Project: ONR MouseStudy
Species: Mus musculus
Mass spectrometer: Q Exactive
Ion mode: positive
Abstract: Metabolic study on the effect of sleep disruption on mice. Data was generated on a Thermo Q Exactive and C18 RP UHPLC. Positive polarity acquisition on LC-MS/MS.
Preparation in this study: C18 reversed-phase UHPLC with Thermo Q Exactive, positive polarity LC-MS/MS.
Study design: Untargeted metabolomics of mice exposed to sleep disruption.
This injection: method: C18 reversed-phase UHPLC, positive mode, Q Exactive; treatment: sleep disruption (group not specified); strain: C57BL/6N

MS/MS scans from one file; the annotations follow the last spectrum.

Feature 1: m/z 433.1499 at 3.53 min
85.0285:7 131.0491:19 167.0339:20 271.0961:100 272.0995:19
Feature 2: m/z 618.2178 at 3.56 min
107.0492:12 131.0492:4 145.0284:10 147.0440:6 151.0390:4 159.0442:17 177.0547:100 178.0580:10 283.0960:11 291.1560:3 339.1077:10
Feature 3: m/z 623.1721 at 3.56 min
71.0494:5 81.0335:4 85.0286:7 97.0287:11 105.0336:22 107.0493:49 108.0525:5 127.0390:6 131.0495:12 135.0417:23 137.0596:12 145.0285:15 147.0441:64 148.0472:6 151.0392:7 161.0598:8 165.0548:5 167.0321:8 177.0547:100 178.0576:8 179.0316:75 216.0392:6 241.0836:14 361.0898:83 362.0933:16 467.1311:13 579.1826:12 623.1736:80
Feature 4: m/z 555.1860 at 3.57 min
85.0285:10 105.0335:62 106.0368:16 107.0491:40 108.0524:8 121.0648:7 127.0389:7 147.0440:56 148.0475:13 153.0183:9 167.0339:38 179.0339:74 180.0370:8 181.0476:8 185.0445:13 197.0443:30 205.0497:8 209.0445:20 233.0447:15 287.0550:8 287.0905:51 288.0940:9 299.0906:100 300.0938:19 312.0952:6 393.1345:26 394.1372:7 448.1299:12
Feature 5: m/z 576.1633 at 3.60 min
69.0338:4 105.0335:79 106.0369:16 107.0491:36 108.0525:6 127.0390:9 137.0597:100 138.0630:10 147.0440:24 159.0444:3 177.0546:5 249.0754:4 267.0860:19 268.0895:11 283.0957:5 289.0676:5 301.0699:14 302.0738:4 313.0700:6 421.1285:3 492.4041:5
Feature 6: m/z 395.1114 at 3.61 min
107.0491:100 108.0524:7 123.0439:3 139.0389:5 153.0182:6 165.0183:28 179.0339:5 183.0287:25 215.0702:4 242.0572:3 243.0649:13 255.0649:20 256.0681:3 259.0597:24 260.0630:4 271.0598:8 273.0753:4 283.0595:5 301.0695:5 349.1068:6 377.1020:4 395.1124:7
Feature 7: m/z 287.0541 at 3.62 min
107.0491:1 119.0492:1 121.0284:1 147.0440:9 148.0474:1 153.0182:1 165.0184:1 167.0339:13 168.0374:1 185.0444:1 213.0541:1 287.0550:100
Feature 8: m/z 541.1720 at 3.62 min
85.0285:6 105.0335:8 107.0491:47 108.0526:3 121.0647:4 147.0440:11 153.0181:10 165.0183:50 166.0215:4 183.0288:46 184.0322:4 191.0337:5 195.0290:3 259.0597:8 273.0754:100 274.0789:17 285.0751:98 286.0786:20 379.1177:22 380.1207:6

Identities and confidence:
1 (433.1499): Level 3: related to the [M+H]+ ion of 2-phenyl-7-[(2S,3R,4S,5S,6R)-3,4,5-trihydroxy-6-(hydroxymethyl)oxan-2-yl]oxy-2,3-dihydrochromen-4-one, O=C1CC(c2ccccc2)Oc2cc(OC3OC(CO)C(O)C(O)C3O)ccc21, with +CH2O (+30.0106 Da). Ion C22H25O9+, neutral C22H24O9. The formula is firmer than the structure.
Assigned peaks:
  131.0491 C9H7O+
  167.0339 C8H7O4+
  271.0961 C16H15O4+
2 (618.2178): Ion C30H36NO13+, likely [M+NH4]+ of C30H32O13; structure open.
Assigned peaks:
  107.0492 C7H7O+
  145.0284 C9H5O2+
  159.0442 C10H7O2+
  177.0547 C10H9O3+
  283.0960 C17H15O4+
  339.1077 C16H19O8+
3 (623.1721): Ion C30H32NaO13+, likely [M+Na]+ of C30H32O13; structure open.
Assigned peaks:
  71.0494 C4H7O+
  81.0335 C5H5O+
  85.0286 C4H5O2+
  97.0287 C5H5O2+
  105.0336 C7H5O+
  107.0493 C7H7O+
  127.0390 C6H7O3+
  131.0495 C9H7O+
  135.0417 C6H8NaO2+
  137.0596 C8H9O2+
  145.0285 C9H5O2+
  151.0392 C8H7O3+
  161.0598 C10H9O2+
  165.0548 C9H9O3+
  167.0321 C6H8NaO4+
  177.0547 C10H9O3+
  179.0316 C7H8NaO4+
  241.0836 C13H14NaO3+
  579.1826 C29H32NaO11+
  623.1736 C30H32NaO13+ precursor
4 (555.1860): Ion C29H31O11+, likely [M+H]+ of C29H30O11; structure open.
Assigned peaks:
  85.0285 C4H5O2+
  105.0335 C7H5O+
  107.0491 C7H7O+
  121.0648 C8H9O+
  127.0389 C6H7O3+
  153.0183 C7H5O4+
  167.0339 C8H7O4+
  179.0339 C9H7O4+
  185.0445 C8H9O5+
  197.0443 C9H9O5+
  205.0497 C11H9O4+
  209.0445 C10H9O5+
  233.0447 C12H9O5+
  287.0550 C15H11O6+
  287.0905 C16H15O5+
  299.0906 C17H15O5+
  393.1345 C23H21O6+
5 (576.1633): Unassigned.
6 (395.1114): Ion C22H19O7+, likely [M+H]+ of C22H18O7; structure open. Class: Diarylheptanoids.
Assigned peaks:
  107.0491 C7H7O+
  139.0389 C7H7O3+
  153.0182 C7H5O4+
  165.0183 C8H5O4+
  179.0339 C9H7O4+
  183.0287 C8H7O5+
  243.0649 C14H11O4+
  255.0649 C15H11O4+
  259.0597 C14H11O5+
  271.0598 C15H11O5+
  273.0753 C15H13O5+
  283.0595 C16H11O5+
  301.0695 C16H13O6+
  349.1068 C21H17O5+
  395.1124 C22H19O7+ precursor
7 (287.0541): Composition C15H11O6+; not identified further.
Assigned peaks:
  107.0491 C7H7O+
  119.0492 C8H7O+
  121.0284 C7H5O2+
  153.0182 C7H5O4+
  165.0184 C8H5O4+
  167.0339 C8H7O4+
  213.0541 C13H9O3+
  287.0550 C15H11O6+ precursor
8 (541.1720): Ion C28H29O11+, likely [M+H]+ of C28H28O11; structure open. Class: Flavonoids.
Assigned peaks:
  85.0285 C4H5O2+
  105.0335 C7H5O+
  107.0491 C7H7O+
  121.0647 C8H9O+
  153.0181 C7H5O4+
  165.0183 C8H5O4+
  183.0288 C8H7O5+
  191.0337 C10H7O4+
  259.0597 C14H11O5+
  273.0754 C15H13O5+
  285.0751 C16H13O5+
  379.1177 C22H19O6+
